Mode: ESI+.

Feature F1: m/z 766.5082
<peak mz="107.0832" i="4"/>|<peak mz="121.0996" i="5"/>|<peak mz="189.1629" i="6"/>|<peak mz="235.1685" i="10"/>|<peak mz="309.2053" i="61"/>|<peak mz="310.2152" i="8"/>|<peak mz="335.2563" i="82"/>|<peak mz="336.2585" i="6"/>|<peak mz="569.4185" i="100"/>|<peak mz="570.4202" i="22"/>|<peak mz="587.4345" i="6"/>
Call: No confident match or formula. RT = 11.8 min

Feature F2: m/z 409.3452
<peak mz="95.0839" i="10"/>|<peak mz="109.1006" i="10"/> = C8H13+|<peak mz="145.1003" i="11"/> = C11H13+|<peak mz="159.1171" i="11"/> = C12H15+|<peak mz="163.1449" i="9"/>|<peak mz="173.1319" i="7"/>|<peak mz="239.1778" i="10"/> = C18H23+ (loss of C11H22O)|<peak mz="257.1880" i="100"/> = C18H25O+ (loss of C11H20)|<peak mz="258.1922" i="7"/>|<peak mz="267.2052" i="16"/>|<peak mz="269.2265" i="18"/> = C20H29+ (loss of C9H16O)|<peak mz="283.2067" i="10"/>|<peak mz="309.2538" i="16"/>|<peak mz="311.2711" i="18"/> = C23H35+ (loss of C6H10O)|<peak mz="321.2644" i="7"/>|<peak mz="391.3333" i="30"/> = C29H43+ (loss of H2O)|<peak mz="392.3369" i="7"/>|<peak mz="409.3454" i="93"/> = C29H45O+ (precursor)
Call: Composition C29H45O+; not identified further. This ion alone may not settle the call. (p = 0.94). RT = 11.9 min

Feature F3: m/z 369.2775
<peak mz="81.0342" i="11"/>|<peak mz="81.0695" i="23"/> = C6H9+|<peak mz="93.0693" i="16"/> = C7H9+|<peak mz="95.0489" i="10"/> = C6H7O+|<peak mz="95.0857" i="19"/> = C7H11+|<peak mz="105.0694" i="20"/> = C8H9+|<peak mz="107.0855" i="48"/> = C8H11+|<peak mz="119.0840" i="13"/>|<peak mz="121.0998" i="13"/>|<peak mz="131.0850" i="18"/> = C10H11+|<peak mz="133.0999" i="30"/>|<peak mz="145.1005" i="74"/> = C11H13+|<peak mz="151.1114" i="89"/> = C10H15O+|<peak mz="159.1163" i="45"/> = C12H15+|<peak mz="173.1328" i="24"/>|<peak mz="201.1635" i="100"/> = C15H21+ (loss of C10H16O2)|<peak mz="351.3029" i="10"/>|<peak mz="369.2760" i="18"/> = C25H37O2+ (precursor)
Call: Composition C25H37O2+; not identified further. (p = 0.99). RT = 12.1 min

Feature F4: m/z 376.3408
<peak mz="85.1008" i="7"/> = C6H13+|<peak mz="95.0857" i="14"/> = C7H11+|<peak mz="97.1010" i="8"/> = C7H13+|<peak mz="109.0999" i="9"/> = C8H13+|<peak mz="123.1157" i="7"/>|<peak mz="249.2544" i="8"/>|<peak mz="267.2679" i="69"/> = C18H35O+ (loss of C3H11NO3)|<peak mz="268.2704" i="12"/>|<peak mz="285.2768" i="7"/> = C18H37O2+ (loss of C3H9NO2)|<peak mz="341.3049" i="100"/> = C21H41O3+ (loss of H2O + NH3)|<peak mz="342.3065" i="13"/>|<peak mz="359.3138" i="17"/> = C21H43O4+ (loss of NH3)
Call: C21H42O4, [M+NH4]+: MG 18:0 or an isomer (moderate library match). The spectrum gives chain length, not branching or attachment site. RT = 12.2 min

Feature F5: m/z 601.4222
<peak mz="109.0997" i="43"/>|<peak mz="119.0857" i="57"/> = C9H11+|<peak mz="121.1004" i="62"/>|<peak mz="133.1008" i="61"/>|<peak mz="145.1014" i="57"/> = C11H13+|<peak mz="147.1170" i="43"/>|<peak mz="157.1010" i="57"/> = C12H13+|<peak mz="159.1149" i="64"/>|<peak mz="171.1152" i="54"/> = C13H15+|<peak mz="173.1320" i="50"/>|<peak mz="175.1483" i="67"/>|<peak mz="181.1210" i="100"/> = C11H17O2+|<peak mz="197.1313" i="63"/> = C15H17+|<peak mz="201.1632" i="48"/> = C15H21+|<peak mz="209.1314" i="51"/> = C16H17+|<peak mz="221.1555" i="52"/>|<peak mz="583.4135" i="88"/> = C40H55O3+ (loss of H2O)|<peak mz="601.4249" i="39"/> = C40H57O4+ (precursor)
Call: Composition C40H57O4+; not identified further. (p = 1.00). RT = 12.3 min

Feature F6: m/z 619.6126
<peak mz="275.2752" i="8"/>|<peak mz="293.2826" i="15"/> = C20H37O+|<peak mz="310.3096" i="100"/> = C20H40NO+|<peak mz="311.3123" i="12"/>
Call: Composition C40H79N2O2+; not identified further. (p = 0.95). RT = 12.4 min

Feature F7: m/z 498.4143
<peak mz="177.0912" i="6"/> = C11H13O2+|<peak mz="445.3672" i="20"/> = C29H49O3+ (loss of 2 H2O + NH3)|<peak mz="463.3780" i="100"/> = C29H51O4+ (loss of H2O + NH3)|<peak mz="464.3792" i="18"/>
Call: C29H56NO5+; most likely C29H52O5 as [M+NH4]+. No structure assigned. (p = 0.96). RT = 12.7 min

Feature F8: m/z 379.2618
<peak mz="95.0483" i="24"/> = C6H7O+|<peak mz="105.0694" i="15"/> = C8H9+|<peak mz="119.0841" i="28"/>|<peak mz="131.0844" i="34"/> = C10H11+|<peak mz="132.0933" i="14"/> = C10H12+•|<peak mz="133.0995" i="43"/>|<peak mz="143.0846" i="19"/> = C11H11+|<peak mz="145.1008" i="64"/> = C11H13+|<peak mz="157.0998" i="45"/> = C12H13+|<peak mz="159.1153" i="23"/> = C12H15+|<peak mz="161.0953" i="38"/> = C11H13O+|<peak mz="171.1172" i="20"/>|<peak mz="173.0965" i="14"/>|<peak mz="197.1308" i="17"/> = C15H17+ (loss of C11H18O2)|<peak mz="213.1612" i="16"/>|<peak mz="223.1466" i="18"/> = C17H19+ (loss of C9H16O2)|<peak mz="241.1573" i="100"/> = C17H21O+ (loss of C9H14O)|<peak mz="242.1609" i="14"/>
Call: Composition C26H35O2+; not identified further. (p = 0.96). RT = 12.8 min

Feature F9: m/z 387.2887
<peak mz="95.0850" i="30"/> = C7H11+|<peak mz="107.0836" i="25"/>|<peak mz="109.0996" i="22"/>|<peak mz="119.0841" i="27"/>|<peak mz="121.1006" i="25"/>|<peak mz="123.1144" i="18"/>|<peak mz="133.1010" i="40"/>|<peak mz="135.1153" i="73"/>|<peak mz="147.1163" i="38"/>|<peak mz="149.0925" i="32"/>|<peak mz="161.1328" i="28"/>|<peak mz="167.1067" i="22"/> = C10H15O2+|<peak mz="203.1786" i="100"/> = C15H23+ (loss of C10H16O3)|<peak mz="204.1806" i="18"/>|<peak mz="221.1916" i="25"/>|<peak mz="369.2791" i="71"/> = C25H37O2+ (loss of H2O)|<peak mz="370.2863" i="19"/> = C25H38O2+•|<peak mz="387.2856" i="25"/> = C25H39O3+ (precursor)
Call: Composition C25H39O3+; not identified further. Class: Prenol lipids. (p = 1.00). RT = 12.9 min.
Ranked candidates for C25H38O3 [M+H]+: Luffariellolide, CC(=CCCC1=CC(=O)OC1O)CCC=C(C)CCC1=C(C)CCCC1(C)C 0.14; something else 0.86

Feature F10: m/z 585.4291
<peak mz="107.0852" i="43"/> = C8H11+|<peak mz="109.1007" i="48"/> = C8H13+|<peak mz="119.0847" i="71"/> = C9H11+|<peak mz="121.1008" i="84"/>|<peak mz="133.1009" i="85"/>|<peak mz="135.1161" i="56"/>|<peak mz="145.1015" i="79"/> = C11H13+|<peak mz="147.1156" i="68"/>|<peak mz="157.1005" i="61"/> = C12H13+|<peak mz="159.1164" i="69"/> = C12H15+|<peak mz="171.1172" i="41"/> = C13H15+|<peak mz="173.1309" i="49"/>|<peak mz="175.1479" i="100"/>|<peak mz="185.1313" i="45"/> = C14H17+|<peak mz="201.1633" i="51"/> = C15H21+|<peak mz="221.1537" i="78"/> = C14H21O2+|<peak mz="567.4182" i="66"/>|<peak mz="585.4274" i="71"/> = C40H57O3+ (precursor)
Call: Level 3: C40H56O3 | [M+H]+ | Antheraxanthin or isomer | CC(C=CC=C(C)C=CC1=C(C)CC(O)CC1(C)C)=CC=CC=C(C)C=CC=C(C)C=CC12OC1(C)CC(O)CC2(C)C. Compound class: Prenol lipids. RT = 12.9 min

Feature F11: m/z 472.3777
<peak mz="109.1027" i="7"/>|<peak mz="137.1319" i="9"/> = C10H17+|<peak mz="147.1158" i="8"/>|<peak mz="163.1120" i="17"/> = C11H15O+|<peak mz="163.1462" i="12"/>|<peak mz="205.1940" i="22"/> = C15H25+|<peak mz="231.2067" i="11"/>|<peak mz="233.1553" i="7"/>|<peak mz="259.1689" i="7"/> = C17H23O2+|<peak mz="261.1849" i="11"/> = C17H25O2+|<peak mz="273.1841" i="16"/> = C18H25O2+ (loss of C12H25NO)|<peak mz="419.3286" i="15"/> = C30H43O+ (loss of 2 H2O + NH3)|<peak mz="437.3416" i="86"/> = C30H45O2+ (loss of H2O + NH3)|<peak mz="438.3445" i="18"/>|<peak mz="439.3557" i="37"/>|<peak mz="455.3506" i="100"/> = C30H47O3+ (loss of NH3)|<peak mz="456.3568" i="26"/>|<peak mz="472.3778" i="33"/> = C30H50NO3+ (precursor)
Call: Composition C30H50NO3+; not identified further. (p = 0.98). RT = 13.1 min

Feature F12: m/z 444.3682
<peak mz="83.0857" i="29"/> = C6H11+|<peak mz="85.1003" i="16"/> = C6H13+|<peak mz="97.1010" i="43"/> = C7H13+|<peak mz="99.1154" i="15"/>|<peak mz="103.0386" i="14"/> = C4H7O3+|<peak mz="111.1159" i="62"/> = C8H15+|<peak mz="113.1324" i="18"/> = C8H17+|<peak mz="125.1327" i="46"/> = C9H17+|<peak mz="127.1482" i="23"/> = C9H19+|<peak mz="139.1478" i="34"/> = C10H19+|<peak mz="153.1630" i="28"/> = C11H21+|<peak mz="166.0708" i="100"/> = C5H12NO5+|<peak mz="167.0340" i="15"/>|<peak mz="167.1782" i="18"/> = C12H23+|<peak mz="197.2259" i="18"/> = C14H29+|<peak mz="241.1063" i="14"/>|<peak mz="426.3568" i="14"/> = C25H48NO4+ (loss of H2O)|<peak mz="427.3541" i="21"/>
Call: Level 4: C25H49NO5 | [M+H]+. RT = 13.1 min

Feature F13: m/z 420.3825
<peak mz="109.1012" i="5"/> = C8H13+|<peak mz="111.0792" i="10"/> = C7H11O+|<peak mz="121.1000" i="4"/>|<peak mz="129.0886" i="7"/>|<peak mz="137.1332" i="9"/>|<peak mz="151.1119" i="5"/> = C10H15O+|<peak mz="181.1587" i="5"/> = C12H21O+|<peak mz="205.1942" i="6"/> = C15H25+|<peak mz="233.1914" i="5"/>|<peak mz="385.3448" i="40"/> = C27H45O+ (loss of H2O + NH3)|<peak mz="386.3486" i="11"/>|<peak mz="403.3553" i="100"/> = C27H47O2+ (loss of NH3)|<peak mz="404.3622" i="14"/> = C27H48O2+•
Call: Composition C27H50NO2+; not identified further. (p = 1.00). RT = 13.1 min

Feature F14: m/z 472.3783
<peak mz="203.1426" i="4"/> = C14H19O+|<peak mz="205.1931" i="12"/>|<peak mz="215.1418" i="6"/> = C15H19O+|<peak mz="217.1936" i="14"/> = C16H25+|<peak mz="233.1888" i="8"/> = C16H25O+|<peak mz="241.1574" i="9"/> = C17H21O+|<peak mz="259.1682" i="76"/> = C17H23O2+|<peak mz="260.1708" i="8"/>|<peak mz="419.3287" i="14"/> = C30H43O+ (loss of 2 H2O + NH3)|<peak mz="437.3396" i="59"/> = C30H45O2+ (loss of H2O + NH3)|<peak mz="438.3403" i="11"/>|<peak mz="455.3493" i="100"/> = C30H47O3+ (loss of NH3)|<peak mz="456.3534" i="21"/>|<peak mz="472.3750" i="17"/> = C30H50NO3+ (precursor)
Call: Composition C30H50NO3+; not identified further. (p = 0.98). RT = 13.6 min

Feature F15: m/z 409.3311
<peak mz="97.1004" i="5"/> = C7H13+|<peak mz="139.0758" i="4"/> = C8H11O2+|<peak mz="169.0851" i="8"/> = C9H13O3+|<peak mz="177.0876" i="4"/>|<peak mz="183.0996" i="4"/>|<peak mz="191.1798" i="5"/>|<peak mz="195.1008" i="8"/> = C11H15O3+|<peak mz="345.3096" i="8"/>|<peak mz="373.3081" i="14"/> = C25H41O2+ (loss of 2 H2O)|<peak mz="374.3101" i="5"/>|<peak mz="391.3182" i="100"/> = C25H43O3+ (loss of H2O)|<peak mz="392.3214" i="19"/>|<peak mz="409.3369" i="13"/>
Call: C25H45O4+; most likely C25H44O4 as [M+H]+. No structure assigned. (p = 0.95). RT = 13.6 min

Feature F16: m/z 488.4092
<peak mz="95.0829" i="13"/>|<peak mz="109.0989" i="13"/>|<peak mz="111.0803" i="26"/> = C7H11O+|<peak mz="123.1164" i="11"/>|<peak mz="149.1320" i="12"/>|<peak mz="157.1210" i="23"/> = C9H17O2+|<peak mz="189.1633" i="11"/> = C14H21+|<peak mz="195.1363" i="11"/> = C12H19O2+|<peak mz="195.1739" i="34"/> = C13H23O+|<peak mz="201.1620" i="11"/>|<peak mz="209.1535" i="10"/> = C13H21O2+|<peak mz="219.1718" i="10"/>|<peak mz="221.1986" i="12"/>|<peak mz="263.1954" i="11"/>|<peak mz="389.3034" i="15"/> = C25H41O3+ (loss of C6H13N)|<peak mz="453.3725" i="59"/> = C31H49O2+ (loss of H2O + NH3)|<peak mz="454.3756" i="13"/>|<peak mz="471.3798" i="100"/> = C31H51O3+ (loss of NH3)
Call: Composition C31H54NO3+; not identified further. (p = 0.95). RT = 13.7 min

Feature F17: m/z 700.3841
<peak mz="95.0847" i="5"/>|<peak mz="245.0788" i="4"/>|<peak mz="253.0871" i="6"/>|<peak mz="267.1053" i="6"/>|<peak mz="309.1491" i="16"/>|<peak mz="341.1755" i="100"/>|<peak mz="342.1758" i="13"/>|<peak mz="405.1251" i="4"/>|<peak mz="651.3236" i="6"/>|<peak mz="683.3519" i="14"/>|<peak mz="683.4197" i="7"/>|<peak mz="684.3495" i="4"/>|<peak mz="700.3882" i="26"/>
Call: No confident match or formula. RT = 13.8 min

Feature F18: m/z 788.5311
<peak mz="95.0858" i="7"/> = C7H11+|<peak mz="105.0682" i="10"/>|<peak mz="119.0840" i="10"/>|<peak mz="131.0847" i="7"/> = C10H11+|<peak mz="145.0977" i="7"/>|<peak mz="159.1166" i="7"/> = C12H15+|<peak mz="161.1312" i="9"/>|<peak mz="257.1893" i="16"/> = C18H25O+|<peak mz="261.2171" i="11"/>|<peak mz="331.2252" i="79"/> = C21H31O3+|<peak mz="332.2272" i="10"/>|<peak mz="335.2568" i="100"/> = C21H35O3+|<peak mz="336.2603" i="11"/>|<peak mz="337.2658" i="8"/>|<peak mz="590.4851" i="7"/>|<peak mz="591.4365" i="16"/> = C39H59O4+ (loss of C6H15NO6)|<peak mz="609.4473" i="97"/> = C39H61O5+ (loss of C6H13NO5)|<peak mz="610.4493" i="19"/>
Call: monogalactosyldiacylglycerol; MGDG 18:3_18:5; C45H70O10; [M+NH4]+. Double-bond positions are not determined. RT = 14.1 min

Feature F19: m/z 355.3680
<peak mz="97.1010" i="5"/> = C7H13+|<peak mz="303.3030" i="11"/>|<peak mz="321.3140" i="23"/>|<peak mz="322.3189" i="4"/>|<peak mz="338.3410" i="100"/> = C22H44NO+ (loss of NH3)|<peak mz="339.3439" i="21"/>
Call: Tentative composition C22H47N2O+. (p = 0.81). RT = 14.2 min

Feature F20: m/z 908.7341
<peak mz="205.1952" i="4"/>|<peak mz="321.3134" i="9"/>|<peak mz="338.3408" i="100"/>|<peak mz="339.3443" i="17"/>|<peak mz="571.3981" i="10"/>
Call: No annotation. RT = 14.3 min

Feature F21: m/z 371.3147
<peak mz="101.0597" i="28"/> = C5H9O2+|<peak mz="111.0433" i="27"/> = C6H7O2+|<peak mz="129.0540" i="100"/> = C6H9O3+|<peak mz="147.0648" i="49"/> = C6H11O4+|<peak mz="241.1762" i="8"/>|<peak mz="259.1904" i="5"/> = C14H27O4+ (loss of C8H16)|<peak mz="353.3401" i="41"/>|<peak mz="354.3440" i="18"/>
Call: C22H43O4+; most likely C22H42O4 as [M+H]+. No structure assigned. Class: Fatty Acyls. (p = 0.95). RT = 14.3 min.
Ranked candidates for C22H42O4 [M+H]+: Di(2-ethylhexyl) adipate, CCCCC(CC)COC(=O)CCCCC(=O)OCC(CC)CCCC 0.30; bis(2,2,4-trimethylpentyl) hexanedioate, CC(C)CC(C)(C)COC(=O)CCCCC(=O)OCC(C)(C)CC(C)C 0.05; Dioctyl adipate, CCCCCCCCOC(=O)CCCCC(=O)OCCCCCCCC 0.04; something else 0.61

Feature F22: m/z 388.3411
<peak mz="101.0588" i="13"/> = C5H9O2+|<peak mz="111.0436" i="13"/> = C6H7O2+|<peak mz="113.1313" i="4"/> = C8H17+|<peak mz="129.0538" i="100"/> = C6H9O3+|<peak mz="130.0572" i="5"/>|<peak mz="147.0648" i="53"/> = C6H11O4+|<peak mz="149.0241" i="10"/>|<peak mz="241.1794" i="20"/>|<peak mz="259.1897" i="19"/> = C14H27O4+ (loss of C8H19N)|<peak mz="371.3158" i="13"/> = C22H43O4+ (loss of NH3)
Call: Composition C22H46NO4+; not identified further. Class: Fatty Acyls. (p = 1.00). RT = 14.3 min

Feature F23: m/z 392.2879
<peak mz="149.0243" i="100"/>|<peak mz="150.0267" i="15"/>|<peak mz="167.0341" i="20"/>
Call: Not annotated. RT = 14.3 min

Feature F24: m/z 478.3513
<peak mz="88.0756" i="100"/> = C4H10NO+|<peak mz="89.0757" i="4"/>|<peak mz="93.0711" i="4"/>|<peak mz="95.0845" i="5"/> = C7H11+|<peak mz="107.0844" i="5"/> = C8H11+|<peak mz="109.1006" i="6"/> = C8H13+|<peak mz="121.1010" i="5"/>|<peak mz="135.1133" i="6"/>|<peak mz="149.0236" i="17"/> = C8H5O3+|<peak mz="149.1315" i="7"/>|<peak mz="151.0752" i="12"/> = C9H11O2+|<peak mz="167.0317" i="7"/>|<peak mz="391.2813" i="5"/> = C24H39O4+ (loss of C4H9NO)
Call: Composition C28H48NO5+; not identified further. (p = 0.91). RT = 14.4 min

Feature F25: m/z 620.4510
<peak mz="109.0994" i="11"/>|<peak mz="163.0600" i="40"/> = C6H11O5+|<peak mz="177.1634" i="8"/> = C13H21+|<peak mz="181.0692" i="11"/> = C6H13O6+|<peak mz="189.1633" i="9"/> = C14H21+|<peak mz="191.1790" i="14"/> = C14H23+|<peak mz="203.1787" i="28"/> = C15H23+|<peak mz="205.1588" i="9"/> = C14H21O+|<peak mz="205.1927" i="22"/>|<peak mz="215.1798" i="9"/>|<peak mz="217.1951" i="33"/> = C16H25+|<peak mz="219.1729" i="31"/> = C15H23O+|<peak mz="231.1725" i="8"/> = C16H23O+|<peak mz="313.2856" i="8"/>|<peak mz="423.3609" i="100"/> = C30H47O+ (loss of C6H15NO6)|<peak mz="424.3663" i="17"/>|<peak mz="603.4244" i="51"/> = C36H59O7+ (loss of NH3)|<peak mz="604.4296" i="12"/>
Call: Composition C36H62NO7+; not identified further. (p = 0.95). RT = 14.4 min

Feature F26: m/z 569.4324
<peak mz="105.0692" i="25"/> = C8H9+|<peak mz="107.0852" i="34"/> = C8H11+|<peak mz="109.1012" i="25"/> = C8H13+|<peak mz="119.0849" i="52"/> = C9H11+|<peak mz="121.1005" i="55"/>|<peak mz="133.1004" i="55"/>|<peak mz="135.1160" i="78"/>|<peak mz="145.1011" i="69"/> = C11H13+|<peak mz="147.1169" i="65"/>|<peak mz="157.1002" i="27"/> = C12H13+|<peak mz="159.1164" i="41"/> = C12H15+|<peak mz="171.1167" i="38"/> = C13H15+|<peak mz="175.1475" i="56"/>|<peak mz="185.1304" i="27"/>|<peak mz="197.1316" i="29"/> = C15H17+|<peak mz="201.1647" i="25"/>|<peak mz="223.1465" i="24"/> = C17H19+|<peak mz="569.4308" i="100"/> = C40H57O2+ (precursor)
Call: [M+H]+ of C40H56O2. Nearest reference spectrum Zeaxanthin, CC(C=CC=C(C)C=CC1=C(C)CC(O)CC1(C)C)=CC=CC=C(C)C=CC=C(C)C=CC1=C(C)CC(O)CC1(C)C; the fit is partial, so an isomer is as likely. The spectrum does not separate it from Lutein (CC(C=CC=C(C)C=CC1=C(C)CC(O)CC1(C)C)=CC=CC=C(C)C=CC=C(C)C=CC1C(C)=CC(O)CC1(C)C). Compound class: Lipids and lipid-like molecules / Prenol lipids. RT = 14.4 min

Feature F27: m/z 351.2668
<peak mz="95.0855" i="32"/> = C7H11+|<peak mz="107.0845" i="48"/> = C8H11+|<peak mz="109.0997" i="36"/>|<peak mz="119.0851" i="63"/> = C9H11+|<peak mz="121.1009" i="45"/>|<peak mz="131.0830" i="36"/>|<peak mz="133.1004" i="50"/>|<peak mz="145.0999" i="78"/> = C11H13+|<peak mz="147.1164" i="40"/>|<peak mz="149.0963" i="37"/> = C10H13O+|<peak mz="157.1007" i="50"/> = C12H13+ (loss of C13H22O)|<peak mz="159.1163" i="51"/> = C12H15+ (loss of C13H20O)|<peak mz="161.0954" i="94"/> = C11H13O+ (loss of C14H22)|<peak mz="171.1157" i="40"/> = C13H15+ (loss of C12H20O)|<peak mz="177.1645" i="73"/>|<peak mz="189.1627" i="35"/> = C14H21+ (loss of C11H14O)|<peak mz="209.1326" i="36"/> = C16H17+ (loss of C9H18O)|<peak mz="351.2654" i="100"/> = C25H35O+ (precursor)
Call: Composition C25H35O+; not identified further. Class: Prenol lipids. (p = 1.00). RT = 14.4 min

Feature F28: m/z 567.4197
<peak mz="119.0851" i="33"/> = C9H11+|<peak mz="133.1007" i="84"/>|<peak mz="135.1163" i="37"/>|<peak mz="137.0958" i="44"/> = C9H13O+|<peak mz="145.1008" i="62"/> = C11H13+|<peak mz="157.1010" i="40"/> = C12H13+|<peak mz="159.1161" i="30"/> = C12H15+|<peak mz="171.1154" i="30"/> = C13H15+|<peak mz="173.1320" i="56"/>|<peak mz="175.1479" i="42"/>|<peak mz="197.1316" i="31"/> = C15H17+|<peak mz="199.1486" i="33"/>|<peak mz="257.1886" i="34"/> = C18H25O+|<peak mz="283.2048" i="67"/> = C20H27O+|<peak mz="309.2196" i="27"/> = C22H29O+|<peak mz="349.2509" i="27"/> = C25H33O+|<peak mz="549.4078" i="83"/> = C40H53O+ (loss of H2O)|<peak mz="567.4180" i="100"/> = C40H55O2+ (precursor)
Call: C40H55O2+; most likely C40H54O2 as [M+H]+. No structure assigned. Class: Prenol lipids. (p = 0.96). RT = 14.5 min

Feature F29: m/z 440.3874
<peak mz="95.0848" i="7"/> = C7H11+|<peak mz="109.1009" i="11"/> = C8H13+|<peak mz="142.1218" i="17"/> = C8H16NO+|<peak mz="166.1254" i="6"/>|<peak mz="177.1622" i="5"/> = C13H21+|<peak mz="191.1786" i="10"/> = C14H23+|<peak mz="203.1763" i="8"/>|<peak mz="205.1935" i="14"/> = C15H25+|<peak mz="217.1946" i="27"/> = C16H25+|<peak mz="219.1742" i="8"/> = C15H23O+|<peak mz="222.1846" i="11"/> = C14H24NO+|<peak mz="231.2113" i="6"/>|<peak mz="236.1998" i="20"/> = C15H26NO+|<peak mz="248.1996" i="10"/> = C16H26NO+ (loss of C14H24)|<peak mz="250.2166" i="4"/> = C16H28NO+ (loss of C14H22)|<peak mz="313.2851" i="5"/>|<peak mz="423.3600" i="20"/> = C30H47O+ (loss of NH3)|<peak mz="440.3880" i="100"/> = C30H50NO+ (precursor)
Call: Tentative composition C30H50NO+. (p = 0.83). RT = 14.5 min.
Ranked candidates for C30H49NO [M+H]+: C=C(C)C1CCC2(C)CCC3(C)C(CCC4C5(C)CCC(=NO)C(C)(C)C5CCC43C)C12 0.14; C=C(C)C1CCC2(C)CCC3(C)C(CCC4C5(C)CC=C(NO)C(C)(C)C5CCC43C)C12 0.09; something else 0.77

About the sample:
Source given for the study: eudicotyledons
Mass spectrometer: Maxis II q-TOF
Preparation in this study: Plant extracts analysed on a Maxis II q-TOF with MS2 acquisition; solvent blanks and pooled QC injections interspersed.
Study: Various plant parts
Repository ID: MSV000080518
